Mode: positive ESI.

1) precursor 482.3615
86.060:14 86.096:10[C5H12N+] 91.890:5 104.107:100[C5H14NO+] 105.110:8 125.000:9[C2H6O4P+] 184.073:12[C5H15NO4P+] 482.360:8[C24H53NO6P+ precursor]
Call: [M+H]+ of LPC O-16:0, C24H52NO6P; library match, given at the level the spectrum supports. Retention time: 324 s.

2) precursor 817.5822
159.117:5[C12H15+] 199.149:4[C15H19+] 213.164:6[C16H21+] 245.153:5[C16H21O2+] 319.242:5[C24H31+] 337.253:6[C24H33O+] 355.263:100[C24H35O2+] 356.267:26 373.274:40[C24H37O3+] 374.277:10
Call: The ion is C48H81O10+. Retention time: 257 s.
Chance of each structure for C24H40O5 [2M+H]+: 0.30 cholic acid, CC(CCC(=O)O)C1CCC2C3C(O)CC4CC(O)CCC4(C)C3CC(O)C12C | 0.70 not listed

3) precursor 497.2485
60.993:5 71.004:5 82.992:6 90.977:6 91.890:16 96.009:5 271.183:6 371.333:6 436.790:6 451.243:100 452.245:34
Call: Unassigned. Retention time: 242 s.

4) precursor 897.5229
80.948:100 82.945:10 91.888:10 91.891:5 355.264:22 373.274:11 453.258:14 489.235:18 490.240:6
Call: Unknown. Retention time: 257 s.

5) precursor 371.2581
81.070:17[C6H9+] 95.086:18[C7H11+] 107.086:13[C8H11+] 133.101:17[C10H13+] 157.101:13[C12H13+] 159.117:24[C12H15+] 197.133:15[C15H17+] 211.149:16[C16H19+] 317.226:17[C24H29+ loss of 3 H2O] 335.237:52[C24H31O+ loss of 2 H2O] 353.247:100[C24H33O2+ loss of H2O] 354.250:33 355.263:44 371.258:61[C24H35O3+ precursor]
Call: The ion is C24H35O3+. Class: Steroids and steroid derivatives. Retention time: 241 s.

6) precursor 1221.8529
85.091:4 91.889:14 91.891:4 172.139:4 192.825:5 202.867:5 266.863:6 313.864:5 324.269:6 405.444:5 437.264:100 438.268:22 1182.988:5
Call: No confident match or formula. Retention time: 298 s.

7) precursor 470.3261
60.081:6[C3H10N+] 67.055:14[C5H7+] 79.055:7[C6H7+] 81.070:9[C6H9+] 85.029:100[C4H5O2+] 91.890:6 93.070:8[C7H9+] 107.086:6[C8H11+] 117.070:6[C9H9+] 131.086:12[C10H11+] 133.101:6[C10H13+] 145.101:6[C11H13+] 341.045:6 470.326:14[C29H44NO4+ precursor]
Call: The ion is C29H44NO4+. Retention time: 309 s.

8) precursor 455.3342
115.037:67[C3H8NaO3+] 455.334:100[C24H48NaO6+ precursor]
Call: C24H48NaO6+; most likely C24H48O6 as [M+Na]+. No structure assigned. Retention time: 355 s.

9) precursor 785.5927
81.070:7[C6H9+] 95.086:6[C7H11+] 135.117:9[C10H15+] 147.117:5[C11H15+] 161.133:6[C12H17+] 175.148:6[C13H19+] 195.138:7[C12H19O2+] 215.179:9[C16H23+] 221.154:6[C14H21O2+] 247.169:5[C16H23O2+] 321.258:6[C24H33+] 339.268:16[C24H35O+] 357.279:100[C24H37O2+] 358.282:24
Call: The ion is C48H81O8+. Retention time: 296 s.
Chance of each structure for C24H40O4 [2M+H]+: 0.30 Deoxycholic acid, CC(CCC(=O)O)C1CCC2C3CCC4CC(O)CCC4(C)C3CC(O)C12C | 0.13 ChenoDeoxyCholic acid, CC(CCC(=O)O)C1CCC2C3C(O)CC4CC(O)CCC4(C)C3CCC12C | 0.05 Hyodeoxycholic acid, CC(CCC(=O)O)C1CCC2C3CC(O)C4CC(O)CCC4(C)C3CCC12C | 0.04 CC(CCC(=O)O)C1CCC2C3CCC4CC(O)CCC4(C)C3C(O)CC12C | 0.03 1beta,3alpha-Dihydroxy-5beta-cholan-24-oic Acid, CC(CCC(=O)O)C1CCC2C3CCC4CC(O)CC(O)C4(C)C3CCC12C | 0.45 not listed

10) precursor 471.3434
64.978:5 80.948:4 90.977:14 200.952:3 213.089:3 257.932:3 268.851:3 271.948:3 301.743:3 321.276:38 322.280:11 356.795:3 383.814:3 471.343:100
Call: No confident match or formula. Retention time: 381 s.

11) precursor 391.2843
57.070:11[C4H9+] 71.086:15[C5H11+] 85.028:7[C4H5O2+] 145.101:28[C11H13+] 149.023:100[C8H5O3+] 149.133:10[C11H17+] 150.027:8 167.034:11[C8H7O4+] 309.258:59[C23H33+ loss of CH6O4] 310.261:15 337.252:12[C24H33O+ loss of 3 H2O] 355.263:31[C24H35O2+ loss of 2 H2O] 373.274:13[C24H37O3+ loss of H2O] 376.259:31
Call: The ion is C24H39O4+. Retention time: 282 s.

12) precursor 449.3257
81.070:7[C6H9+] 85.065:9[C5H9O+] 95.086:12[C7H11+] 113.060:10[C6H9O2+] 119.086:6[C9H11+] 147.117:9[C11H15+] 161.132:6[C12H17+] 253.196:26 254.198:8 271.206:29[C19H27O+] 289.216:100[C19H29O2+] 290.220:27 431.316:13[C27H43O4+ loss of H2O] 449.326:14[C27H45O5+ precursor]
Call: The ion is C27H45O5+. Retention time: 295 s.

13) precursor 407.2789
145.101:12[C11H13+] 147.117:11[C11H15+] 159.117:10[C12H15+] 197.133:10[C15H17+] 213.164:19[C16H21+] 243.138:44 271.169:11 307.242:39[C23H31+] 308.245:10 335.237:29[C24H31O+ loss of H8O4] 353.247:100[C24H33O2+ loss of 3 H2O] 354.251:29 371.258:26[C24H35O3+ loss of 2 H2O] 389.269:12[C24H37O4+ loss of H2O]
Call: [M+H]+, C24H38O5, CC(CCC(=O)O)C1CCC2C3C(O)CC4CC(O)CCC4(C)C3CC(=O)C12C, 3-alpha-7-beta-12-keto [level 2]. Retention time: 242 s.

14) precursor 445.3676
55.055:6[C4H7+] 57.070:5[C4H9+] 69.070:21[C5H9+] 81.070:6[C6H9+] 83.086:14[C6H11+] 97.101:6[C7H13+] 149.096:10[C10H13O+] 165.091:100[C10H13O2+] 166.095:12 177.091:6[C11H13O2+] 191.107:9[C12H15O2+] 203.107:7[C13H15O2+] 205.123:15[C13H17O2+] 427.357:7[C29H47O2+ loss of H2O]
Call: The ion is C29H49O3+. Retention time: 407 s.

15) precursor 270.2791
57.070:15[C4H9+] 65.949:3 71.086:13[C5H11+] 91.889:4 135.003:8 152.809:3 158.154:18[C9H20NO+] 162.205:3 165.829:3 184.889:18 186.775:4 270.279:100[C17H36NO+ precursor]
Call: C17H36NO+; most likely C17H35NO as [M+H]+. No structure assigned. Retention time: 399 s.
Chance of each structure for C17H35NO [M+H]+: 0.14 N-octylnonanamide, CCCCCCCCNC(=O)CCCCCCCC | 0.12 N,N-bis(2-ethylhexyl)formamide, CCCCC(CC)CN(C=O)CC(CC)CCCC | 0.04 N,N-dioctylformamide, CCCCCCCCN(C=O)CCCCCCCC | 0.04 7-methyl-N-octyloctanamide, CCCCCCCCNC(=O)CCCCCC(C)C | 0.66 not listed

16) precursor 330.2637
67.055:10[C5H7+] 69.070:7[C5H9+] 76.040:100[C2H6NO2+] 80.948:13 81.070:10[C6H9+] 83.086:16[C6H11+] 91.890:10 95.086:14[C7H11+] 97.101:9[C7H13+] 109.101:11[C8H13+] 121.101:13[C9H13+] 135.117:11[C10H15+] 210.100:9 312.254:12[C18H34NO3+ loss of H2O]
Call: [M+H]+ of C18H35NO4. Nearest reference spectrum 3-hydroxyhexadecanoyl glycine, C(CCCCC)CCCCCCCC(O)CC(=O)NCC(=O)O; the fit is partial, so an isomer is as likely. Chain isomers are possible. Retention time: 332 s.

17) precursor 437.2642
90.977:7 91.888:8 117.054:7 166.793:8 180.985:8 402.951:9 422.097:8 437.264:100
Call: No confident match or formula. Retention time: 278 s.

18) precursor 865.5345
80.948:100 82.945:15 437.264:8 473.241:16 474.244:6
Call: Unknown. Retention time: 297 s.

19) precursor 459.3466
81.070:14[C6H9+] 95.086:9[C7H11+] 107.085:9[C8H11+] 109.101:9[C8H13+] 119.086:100[C9H11+] 123.117:8[C9H15+] 135.081:23[C9H11O+] 149.096:12[C10H13O+] 162.022:13 165.091:88[C10H13O2+] 166.095:11 177.091:12[C11H13O2+] 191.107:10[C12H15O2+] 205.123:16[C13H17O2+]
Call: The ion is C29H47O4+. Retention time: 397 s.
Chance of each structure for C29H46O4 [M+H]+: 0.09 CC(=CCCC(C)CCCC(C)CCCC1(C)CCc2c(C)c(O)c(C)c(C)c2O1)C(=O)O (in silico) | 0.06 Cc1c(C)c2c(c(C=O)c1O)CCC(C)(C(=O)CCC(C)CCCC(C)CCCC(C)C)O2 | 0.85 not listed

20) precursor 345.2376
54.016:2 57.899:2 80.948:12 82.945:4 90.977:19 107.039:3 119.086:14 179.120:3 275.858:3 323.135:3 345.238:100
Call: Unassigned. Retention time: 355 s.

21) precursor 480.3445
60.081:6[C3H10N+] 86.060:7[C4H8NO+] 86.097:33[C5H12N+] 90.977:5 104.107:100[C5H14NO+] 125.000:12[C2H6O4P+] 181.026:8[C5H10O5P+] 184.074:17[C5H15NO4P+] 240.100:8[C8H19NO5P+] 308.295:17[C20H38NO+] 339.289:8[C21H39O3+] 480.346:13[C24H51NO6P+ precursor]
Call: The ion is C24H51NO6P+. Retention time: 326 s.

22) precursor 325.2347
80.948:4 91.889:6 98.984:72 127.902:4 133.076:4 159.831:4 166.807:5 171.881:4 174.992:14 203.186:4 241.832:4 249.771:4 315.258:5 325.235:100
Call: Unknown. Retention time: 276 s.

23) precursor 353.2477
95.086:20[C7H11+] 143.086:29[C11H11+] 157.101:19[C12H13+] 225.164:22[C17H21+] 235.148:71[C18H19+] 245.154:23[C16H21O2+] 253.159:55[C18H21O+] 271.169:85[C18H23O2+ loss of C6H10] 285.185:19[C19H25O2+ loss of C5H8] 297.185:37[C20H25O2+ loss of C4H8] 317.226:37[C24H29+ loss of 2 H2O] 335.237:53[C24H31O+ loss of H2O] 336.240:18 353.248:100[C24H33O2+ precursor]
Call: The ion is C24H33O2+. Class: Steroids and steroid derivatives. Retention time: 240 s.

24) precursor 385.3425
69.070:5[C5H9+] 70.065:7[C4H8N+] 72.081:52[C4H10N+] 73.065:5[C4H9O+] 81.070:8[C6H9+] 91.889:5 95.086:10[C7H11+] 109.101:5[C8H13+] 121.101:6[C9H13+] 350.305:66[C22H40NO2+ loss of H2O + NH3] 351.308:17 367.332:100[C22H43N2O2+ loss of H2O] 368.336:29 385.342:27[C22H45N2O3+ precursor]
Call: C22H45N2O3+; most likely C22H44N2O3 as [M+H]+. No structure assigned. Retention time: 247 s.

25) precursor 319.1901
93.070:11[C7H9+] 97.065:8[C6H9O+] 109.101:8[C8H13+] 121.101:8[C9H13+] 125.096:8[C8H13O+] 149.096:13[C10H13O+] 165.091:100[C10H13O2+] 166.094:13 177.091:14[C11H13O2+] 189.091:11[C12H13O2+] 203.107:21[C13H15O2+] 283.169:16[C19H23O2+ loss of 2 H2O] 301.180:19[C19H25O3+ loss of H2O] 319.191:8[C19H27O4+ precursor]
Call: The ion is C19H27O4+. Retention time: 259 s.

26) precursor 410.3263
81.070:9[C6H9+] 121.101:8[C9H13+] 135.117:10[C10H15+] 147.117:7[C11H15+] 149.133:8[C11H17+] 161.133:8[C12H17+] 175.148:8[C13H19+] 215.180:12[C16H23+] 221.154:7[C14H21O2+] 247.169:7 321.258:7[C24H33+ loss of H11NO4] 339.268:16[C24H35O+ loss of H9NO3] 357.279:100[C24H37O2+ loss of 2 H2O + NH3] 358.282:29
Call: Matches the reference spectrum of Deoxycholic acid. Formula C24H40O4, ion [M+NH4]+, structure CC(CCC(=O)O)C1CCC2C3CCC4CC(O)CCC4(C)C3CC(O)C12C. Could also be ChenoDeoxyCholic acid (CC(CCC(=O)O)C1CCC2C3C(O)CC4CC(O)CCC4(C)C3CCC12C). Retention time: 297 s.

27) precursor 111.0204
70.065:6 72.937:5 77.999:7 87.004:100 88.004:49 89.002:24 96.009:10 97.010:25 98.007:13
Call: Not annotated. Retention time: 337 s.

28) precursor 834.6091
245.154:4[C16H21O2+] 319.242:5[C24H31+] 337.252:7[C24H33O+] 355.263:100[C24H35O2+] 356.266:24 373.274:58[C24H37O3+] 374.277:15 426.321:11[C24H44NO5+]
Call: The ion is C48H84NO10+. Retention time: 257 s.

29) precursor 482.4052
89.060:100 90.977:6 133.086:46 177.112:13 283.175:32[C12H27O7+] 284.178:4
Call: C25H56NO7+; most likely C25H52O7 as [M+NH4]+. No structure assigned. Retention time: 373 s.
Chance of each structure for C25H52O7 [M+NH4]+: 0.28 CCCCCCCCCCCCCOCCOCCOCCOCCOCCOCCO | 0.06 CCCCCCCCCCCC(C)OCCOCCOCCOCCOCCOCCO (in silico) | 0.66 not listed

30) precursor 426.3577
60.081:14[C3H10N+] 85.028:100[C4H5O2+] 86.032:4 95.085:6[C7H11+] 149.096:10[C10H13O+] 426.358:33[C25H48NO4+ precursor]
Call: Lipid: CAR 18:1 (C25H47NO4, [M+H]+). The chain is known only by its carbons and double bonds. Retention time: 327 s.

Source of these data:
Sample origin: Mus musculus
Instrument: Q Exactive
Material: feces
Data set: Mono-Colonized GF Reporter Mice
